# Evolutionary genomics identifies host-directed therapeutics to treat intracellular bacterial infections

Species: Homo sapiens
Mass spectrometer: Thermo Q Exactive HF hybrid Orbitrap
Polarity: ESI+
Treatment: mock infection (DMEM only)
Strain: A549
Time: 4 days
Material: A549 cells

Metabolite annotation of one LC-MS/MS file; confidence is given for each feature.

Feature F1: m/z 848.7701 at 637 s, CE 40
abundant	577.520 549.489 575.504 81.071 [C6H9+] 95.086 [C7H11+] 67.055 [C5H7+] 69.071 [C5H9+] 83.086 [C6H11+]
less abundant	71.086 [C5H11+] 121.102 [C9H13+] 93.071 [C7H9+] 97.102 [C7H13+] 109.102 [C8H13+] 79.055 [C6H7+] 135.117 [C10H15+] 85.102 [C6H13+] 107.086 [C8H11+] 313.274 111.081 [C7H11O+] 339.290 [C21H39O3+] 123.117 [C9H15+]
low abundance	237.222 [C16H29O+] 551.501 149.132 603.537 [C39H71O4+] 301.804 265.255 [C18H33O+] 111.117 [C8H15+]
Which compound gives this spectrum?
Lipid: TG 50:2 (C53H98O6, [M+NH4]+).

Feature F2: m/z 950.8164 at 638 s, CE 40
abundant	603.536 81.071 [C6H9+] 67.055 [C5H7+] 95.086 [C7H11+] 79.055 [C6H7+] 91.055 [C7H7+] 69.071 [C5H9+] 651.536 [C43H71O4+] 93.071 [C7H9+]
less abundant	83.086 [C6H11+] 121.102 [C9H13+] 109.102 [C8H13+] 577.520 [C37H69O4+] 105.070 [C8H9+] 135.117 [C10H15+] 97.102 [C7H13+] 131.086 [C10H11+] 107.086 [C8H11+] 119.086 [C9H11+] 117.070 [C9H9+] 339.293 [C24H37N+•] 133.101 [C10H13+] 71.086 [C5H11+] 313.249 145.101 143.086 [C11H11+]
low abundance	677.546 627.536
Which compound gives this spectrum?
Lipid: TG 58:7 (C61H104O6, [M+NH4]+).

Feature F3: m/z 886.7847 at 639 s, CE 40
abundant	81.071 [C6H9+] 67.055 [C5H7+] 95.086 [C7H11+] 577.520 93.071 [C7H9+] 79.055 [C6H7+] 69.071 [C5H9+] 563.504 121.102 [C9H13+] 83.086 [C6H11+]
less abundant	71.086 [C5H11+] 587.503 109.102 [C8H13+] 91.055 [C7H7+] 107.086 [C8H11+] 575.504 613.520 135.117 [C10H15+] 589.519 97.102 [C7H13+] 339.290 [C21H39O3+] 615.536 313.274 85.102 [C6H13+] 105.070 [C8H9+] 131.086 [C10H11+] 123.117 [C9H15+] 119.086 [C9H11+]
What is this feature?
[M+NH4]+ of TG 53:4, C56H100O6 (rule-based lipid annotation).

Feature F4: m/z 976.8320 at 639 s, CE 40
abundant	81.071 [C6H9+] 91.055 [C7H7+] 95.086 [C7H11+] 603.536 79.055 [C6H7+] 93.071 [C7H9+] 677.551 69.071 [C5H9+] 121.102 [C9H13+] 105.070 [C8H9+]
less abundant	83.086 [C6H11+] 107.086 [C8H11+] 109.102 [C8H13+] 119.086 [C9H11+] 339.293 [C24H37N+•] 131.086 [C10H11+] 135.117 [C10H15+] 629.551 97.102 [C7H13+] 117.070 [C9H9+] 133.101 [C10H13+] 145.101 [C11H13+] 129.070 [C10H9+] 653.549 88.113 143.085 [C11H11+] 171.117 123.117 [C9H15+]
What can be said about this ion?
Composition C63H110NO6+; not identified further. Likely class: Glycerolipids. (p = 0.99)

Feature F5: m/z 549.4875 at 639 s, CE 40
abundant	549.488 [C35H65O4+ (precursor)] 57.071 [C4H9+]
less abundant	81.071 [C6H9+] 67.055 [C5H7+] 95.086 [C7H11+] 69.071 [C5H9+] 55.055 [C4H7+] 71.086 [C5H11+] 83.086 [C6H11+] 121.102 [C9H13+] 313.274 93.071 [C7H9+] 85.102 [C6H13+] 109.102 [C8H13+] 97.102 [C7H13+] 79.055 [C6H7+] 135.117 [C10H15+]
low abundance	111.081 [C7H11O+] 107.086 [C8H11+] 123.117 [C9H15+] 219.211 [C16H27+] 237.221 239.238 [C16H31O+] 301.800 149.133 [C11H17+] 137.133 [C10H17+] 107.050 [C7H7O+] 61.052
Identity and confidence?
Composition C35H65O4+; not identified further. Likely class: Glycerolipids. (p = 1.00)

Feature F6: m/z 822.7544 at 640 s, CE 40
abundant	549.489 551.504 57.071 [C4H9+] 81.071 [C6H9+] 71.086 [C5H11+] 95.086 [C7H11+]
less abundant	67.055 [C5H7+] 523.473 69.071 [C5H9+] 83.086 [C6H11+] 85.102 [C6H13+] 109.102 [C8H13+] 313.274 121.102 [C9H13+] 97.102 [C7H13+] 79.055 [C6H7+] 135.117 [C10H15+] 577.520 [C37H69O4+] 93.071 [C7H9+]
low abundance	123.117 [C9H15+] 111.081 [C7H11O+] 237.222 [C16H29O+] 521.456 107.086 [C8H11+] 219.211 [C16H27+] 301.793 137.133 [C10H17+] 97.066
What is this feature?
[M+NH4]+ of TG 48:1, C51H96O6 (rule-based lipid annotation).

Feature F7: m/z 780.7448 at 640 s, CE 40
abundant	57.071 [C4H9+] 535.509 71.086 [C5H11+] 509.493
less abundant	69.071 [C5H9+] 85.102 [C6H13+] 118.123 57.034 [C3H5O+] 507.478 55.055 [C4H7+] 83.086 [C6H11+] 97.102 [C7H13+] 95.086 [C7H11+] 521.458 81.071 [C6H9+] 67.055 [C5H7+] 563.540
low abundance	495.440 111.117 [C8H15+] 109.102 [C8H13+] 537.523 86.097 481.460 123.117
Annotation?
Composition C49H98NO5+; not identified further. (p = 0.97)

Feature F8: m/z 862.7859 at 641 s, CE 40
abundant	563.505 [C36H67O4+] 95.086 [C7H11+] 81.071 [C6H9+] 591.536 69.071 [C5H9+] 575.504 67.055 [C5H7+]
less abundant	83.086 [C6H11+] 97.102 [C7H13+] 109.102 [C8H13+] 71.086 [C5H11+] 603.536 93.071 [C7H9+] 79.055 [C6H7+] 589.519 549.489 121.102 [C9H13+] 135.117 [C10H15+]
low abundance	107.086 [C8H11+] 85.102 [C6H13+] 577.521 [C37H69O4+] 123.117 [C9H15+] 617.550 111.118 [C8H15+] 149.133 [C11H17+] 265.252 74.097 [C4H12N+] 301.799
Best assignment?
Level 3: TG 51:2 | C54H100O6 | [M+NH4]+.

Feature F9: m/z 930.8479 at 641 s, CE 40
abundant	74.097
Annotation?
Composition C59H112NO6+; not identified further. Likely class: Glycerolipids. (p = 0.97)

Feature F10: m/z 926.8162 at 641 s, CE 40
abundant	627.535 81.071 [C6H9+] 67.055 [C5H7+] 95.086 [C7H11+] 69.071 [C5H9+] 93.071 [C7H9+] 601.520 79.055 [C6H7+]
less abundant	629.550 603.535 575.504 83.086 [C6H11+] 655.567 121.102 [C9H13+] 91.055 [C7H7+] 109.102 [C8H13+] 107.086 [C8H11+] 135.117 [C10H15+] 97.102 [C7H13+] 105.070 [C8H9+] 339.289
low abundance	123.117 [C9H15+] 119.086 [C9H11+] 71.086 [C5H11+] 265.253 149.133 [C11H17+] 133.102 [C10H13+] 95.050 [C6H7O+]
Identity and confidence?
Lipid: TG 56:5 (C59H104O6, [M+NH4]+). Only the total of carbons and double bonds is known.

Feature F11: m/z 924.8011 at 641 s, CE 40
abundant	577.520 67.055 [C5H7+] 579.535 81.071 [C6H9+] 95.086 [C7H11+] 91.055 [C7H7+] 79.055 [C6H7+] 93.071 [C7H9+] 71.086 [C5H11+]
less abundant	69.071 [C5H9+] 651.536 83.086 [C6H11+] 109.102 [C8H13+] 121.102 [C9H13+] 105.070 [C8H9+] 601.520 85.102 [C6H13+] 131.086 [C10H11+] 623.504 625.520 107.086 [C8H11+] 119.086 [C9H11+] 97.102 [C7H13+] 117.070 [C9H9+] 313.278 [C22H35N+•] 133.101 [C10H13+] 145.101 [C11H13+] 135.117 [C10H15+]
Best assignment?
Lipid: TG 56:6 (C59H102O6, [M+NH4]+). Only the total of carbons and double bonds is known.

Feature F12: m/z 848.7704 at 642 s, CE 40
abundant	549.489 577.520 [C37H69O4+] 575.505 [C37H67O4+] 81.071 [C6H9+] 95.086 [C7H11+] 67.055 [C5H7+] 69.071 [C5H9+] 551.505 [C35H67O4+] 83.086 [C6H11+]
less abundant	71.086 [C5H11+] 121.102 [C9H13+] 93.071 [C7H9+] 313.274 109.102 [C8H13+] 79.055 [C6H7+] 135.117 [C10H15+] 97.102 [C7H13+] 85.102 [C6H13+] 111.081 [C7H11O+] 107.086 [C8H11+] 547.473
low abundance	123.117 [C9H15+] 301.796 237.221 97.066 [C6H9O+] 339.289 149.133 [C11H17+] 311.259
What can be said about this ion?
triacylglycerol; TG 50:2; C53H98O6; [M+NH4]+. Sum composition; the individual chains are not resolved.

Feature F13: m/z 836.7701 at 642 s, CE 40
abundant	563.505 [C36H67O4+] 95.086 [C7H11+] 81.071 [C6H9+] 537.488 67.055 [C5H7+] 549.489 [C35H65O4+] 71.086 [C5H11+] 69.071 [C5H9+]
less abundant	565.520 83.086 [C6H11+] 577.520 109.102 [C8H13+] 85.102 [C6H13+] 591.535 97.102 [C7H13+] 551.505 [C35H67O4+] 93.071 [C7H9+] 121.102 [C9H13+] 79.055 [C6H7+] 523.474 [C33H63O4+]
low abundance	123.117 [C9H15+] 135.117 [C10H15+] 111.117 [C8H15+] 301.784 107.086 [C8H11+] 535.474 [C34H63O4+] 111.081 74.097
Which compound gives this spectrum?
Level 3: TG 49:1 | C52H98O6 | [M+NH4]+. Only the total of carbons and double bonds is known.

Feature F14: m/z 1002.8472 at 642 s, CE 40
abundant	81.071 [C6H9+] 91.055 [C7H7+] 79.055 [C6H7+] 95.086 [C7H11+] 93.071 [C7H9+] 105.070 [C8H9+] 121.102 [C9H13+]
less abundant	629.551 88.113 131.086 [C10H11+] 119.086 [C9H11+] 109.102 [C8H13+] 107.086 [C8H11+] 117.070 [C9H9+] 83.086 [C6H11+] 657.583 135.117 [C10H15+] 133.101 [C10H13+] 703.565 145.102 [C11H13+] 129.070 [C10H9+] 97.102 [C7H13+] 679.568 [C45H75O4+] 159.117 [C12H15+] 705.583 677.548 731.597 339.295 [C24H37N+•]
What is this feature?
Composition C65H112NO6+; not identified further. Likely class: Glycerolipids. (p = 0.99)

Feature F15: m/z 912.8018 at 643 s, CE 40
abundant	67.055 [C5H7+] 81.071 [C6H9+] 95.086 [C7H11+] 93.071 [C7H9+] 79.055 [C6H7+] 69.071 [C5H9+] 91.055 [C7H7+] 121.102 [C9H13+] 589.521 [C38H69O4+] 83.086 [C6H11+] 577.521 [C37H69O4+] 109.102 [C8H13+]
less abundant	613.519 591.536 71.086 [C5H11+] 107.086 [C8H11+] 135.117 [C10H15+] 603.537 [C39H71O4+] 105.070 [C8H9+] 97.102 [C7H13+] 615.535 639.535 339.290 119.086 [C9H11+] 133.102 [C10H13+] 131.086 [C10H11+] 575.507 [C37H67O4+] 85.102 [C6H13+]
What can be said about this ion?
triacylglycerol; TG 55:5; C58H102O6; [M+NH4]+. Sum composition; the individual chains are not resolved.

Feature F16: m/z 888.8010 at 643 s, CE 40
abundant	589.520 81.071 [C6H9+] 69.071 [C5H9+] 95.086 [C7H11+] 67.055 [C5H7+]
less abundant	603.535 575.504 83.086 [C6H11+] 617.551 93.071 [C7H9+] 97.102 [C7H13+] 121.102 [C9H13+] 109.102 [C8H13+] 79.055 [C6H7+] 107.086 [C8H11+] 135.117 [C10H15+]
low abundance	591.535 601.520 71.086 [C5H11+] 149.133 [C11H17+] 111.117 [C8H15+] 123.117 [C9H15+] 265.254 [C18H33O+] 339.288 85.102 [C6H13+] 111.081 563.504 91.055
Which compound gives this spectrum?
triacylglycerol; TG 53:3; C56H102O6; [M+NH4]+. Sum composition; the individual chains are not resolved.

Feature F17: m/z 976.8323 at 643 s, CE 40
abundant	631.567 81.071 [C6H9+] 95.086 [C7H11+]
less abundant	91.055 [C7H7+] 93.071 [C7H9+] 79.055 [C6H7+] 69.071 [C5H9+] 83.086 [C6H11+] 649.520 677.551 121.102 [C9H13+] 109.102 [C8H13+] 105.070 [C8H9+] 107.086 [C8H11+] 131.086 [C10H11+] 97.102 [C7H13+] 629.552 119.086 [C9H11+] 135.117 [C10H15+] 117.070 [C9H9+]
low abundance	311.235 339.290 [C21H39O3+] 133.101 [C10H13+] 129.070 [C10H9+] 145.101 [C11H13+] 293.226 71.086 [C5H11+] 123.117 [C9H15+]
Which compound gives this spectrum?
Level 3: TG 60:8 | C63H106O6 | [M+NH4]+. Only the total of carbons and double bonds is known.

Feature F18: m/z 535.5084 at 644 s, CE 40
abundant	57.071 [C4H9+] 71.086 [C5H11+] 535.510 [C35H67O3+ (precursor)] 85.102 [C6H13+]
less abundant	57.034 [C3H5O+] 69.071 [C5H9+] 55.055 [C4H7+] 83.086 [C6H11+] 97.102 [C7H13+]
low abundance	81.071 [C6H9+] 67.055 [C5H7+] 95.086 [C7H11+] 111.118 [C8H15+] 99.117 [C7H15+] 109.102 121.102
What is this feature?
Precursor ion composition C35H67O3+; no structure assigned.

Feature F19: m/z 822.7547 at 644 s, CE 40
abundant	549.489 [C35H65O4+] 57.071 [C4H9+] 551.505 [C35H67O4+] 71.086 [C5H11+] 81.071 [C6H9+] 95.086 [C7H11+]
less abundant	67.055 [C5H7+] 69.071 [C5H9+] 523.474 [C33H63O4+] 83.086 [C6H11+] 85.102 [C6H13+] 577.521 [C37H69O4+] 109.102 [C8H13+] 121.102 [C9H13+] 79.055 [C6H7+] 97.102 [C7H13+] 579.534 59.061 93.071 [C7H9+]
low abundance	521.458 [C33H61O4+] 135.117 [C10H15+] 301.783 60.082 313.274 123.117 [C9H15+] 107.086 [C8H11+] 97.066 [C6H9O+] 111.118 [C8H15+]
What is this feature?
[M+NH4]+ of TG 48:1, C51H96O6 (rule-based lipid annotation). Sum composition; the individual chains are not resolved.

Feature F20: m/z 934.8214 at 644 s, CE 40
abundant	88.113 [C5H14N+] 102.128 [C6H16N+]
less abundant	69.071 [C5H9+] 71.086 [C5H11+] 85.102 [C6H13+] 67.055 [C5H7+] 81.071 [C6H9+] 83.086 [C6H11+] 89.116 91.055 [C7H7+] 95.086 [C7H11+] 561.525 79.055 [C6H7+] 103.132 651.525 [C42H69NO4+•] 93.071 [C7H9+] 650.525 97.102 [C7H13+]
low abundance	105.070 [C8H9+] 587.541 131.086 [C10H11+] 121.101 [C9H13+] 107.086 [C8H11+] 117.070 [C9H9+] 589.547 663.570 109.102 [C8H13+] 588.546
Best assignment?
Composition C61H108NO5+; not identified further. Another ion of the same compound would help confirm this. (p = 0.93)

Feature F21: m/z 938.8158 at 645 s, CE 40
abundant	81.071 [C6H9+] 67.055 [C5H7+] 603.536 95.086 [C7H11+] 93.071 [C7H9+] 79.055 [C6H7+] 69.071 [C5H9+] 91.055 [C7H7+] 639.536 83.086 [C6H11+]
less abundant	121.102 [C9H13+] 109.102 [C8H13+] 615.538 [C40H71O4+] 107.086 [C8H11+] 105.070 [C8H9+] 591.536 135.117 [C10H15+] 339.290 97.102 [C7H13+] 71.086 [C5H11+] 617.552 [C40H73O4+] 131.086 [C10H11+] 119.086 [C9H11+] 133.101 [C10H13+] 641.554 [C42H73O4+] 589.519 74.097 123.117 [C9H15+]
Identity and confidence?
Composition C60H108NO6+; not identified further. Likely class: Glycerolipids. (p = 0.93)

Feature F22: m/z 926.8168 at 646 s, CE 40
abundant	627.536 67.055 [C5H7+] 81.071 [C6H9+] 95.086 [C7H11+] 93.071 [C7H9+] 575.504 603.535 79.055 [C6H7+] 69.071 [C5H9+]
less abundant	655.567 83.086 [C6H11+] 121.102 [C9H13+] 91.055 [C7H7+] 629.552 [C41H73O4+] 109.102 [C8H13+] 107.086 [C8H11+] 577.520 135.117 [C10H15+] 601.519 653.552 339.289 97.102 [C7H13+] 105.070 [C8H9+] 71.086 [C5H11+] 119.086 [C9H11+] 123.117 [C9H15+]
low abundance	131.086 [C10H11+] 149.132
Annotation?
Level 3: TG 56:5 | C59H104O6 | [M+NH4]+.
